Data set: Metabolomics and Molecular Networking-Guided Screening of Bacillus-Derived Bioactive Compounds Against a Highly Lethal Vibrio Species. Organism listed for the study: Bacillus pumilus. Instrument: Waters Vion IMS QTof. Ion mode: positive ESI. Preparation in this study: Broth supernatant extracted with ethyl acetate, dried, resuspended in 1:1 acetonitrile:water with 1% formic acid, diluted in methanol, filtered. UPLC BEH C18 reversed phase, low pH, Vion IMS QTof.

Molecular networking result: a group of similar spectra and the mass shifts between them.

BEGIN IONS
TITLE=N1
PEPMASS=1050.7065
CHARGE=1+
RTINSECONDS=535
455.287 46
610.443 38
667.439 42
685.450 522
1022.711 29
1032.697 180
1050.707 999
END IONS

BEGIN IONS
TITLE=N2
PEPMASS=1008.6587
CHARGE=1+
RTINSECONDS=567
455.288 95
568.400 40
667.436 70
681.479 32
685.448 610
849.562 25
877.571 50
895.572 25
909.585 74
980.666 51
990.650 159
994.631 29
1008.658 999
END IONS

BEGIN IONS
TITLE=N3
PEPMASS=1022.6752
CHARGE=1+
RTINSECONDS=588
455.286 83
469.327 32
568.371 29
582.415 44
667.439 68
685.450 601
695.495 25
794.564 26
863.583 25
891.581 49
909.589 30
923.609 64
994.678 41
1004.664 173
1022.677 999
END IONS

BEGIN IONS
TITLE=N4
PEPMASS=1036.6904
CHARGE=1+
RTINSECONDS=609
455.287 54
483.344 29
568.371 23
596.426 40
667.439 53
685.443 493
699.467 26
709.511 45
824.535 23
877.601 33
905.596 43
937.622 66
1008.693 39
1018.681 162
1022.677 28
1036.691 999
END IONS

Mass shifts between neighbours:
N1 - N3: 28.031 (+C2H4)
N3 - N2: 14.017 (+CH2)
N4 - N3: 14.015 (+CH2)

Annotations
N3: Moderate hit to Surfactin B, CC(C)CCCCCCCCC1CC(=O)NC(CCC(=O)O)C(=O)NC(CC(C)C)C(=O)NC(CC(C)C)C(=O)NC(C(C)C)C(=O)NC(CC(=O)O)C(=O)NC(CC(C)C)C(=O)NC(CC(C)C)C(=O)O1; C52H91N7O13 as [M+H]+. The formula is firmer than the structure. Branching and double-bond position are not determined by this spectrum.
N1: Ion formula C54H96N7O13+; adduct and structure open. Class: Peptidomimetics.
N2: Propagated from N3 (-CH2): C51H89N7O13 as [M+H]+. Most simply one CH2 fewer (demethylated form or lower homolog), position undetermined.
N4: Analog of Surfactin B (CC(C)CCCCCCCCC1CC(=O)NC(CCC(=O)O)C(=O)NC(CC(C)C)C(=O)NC(CC(C)C)C(=O)NC(C(C)C)C(=O)NC(CC(=O)O)C(=O)NC(CC(C)C)C(=O)NC(CC(C)C)C(=O)O1); mass difference +14.0157, +CH2. So [M+H]+ of C53H93N7O13. The link is tentative.
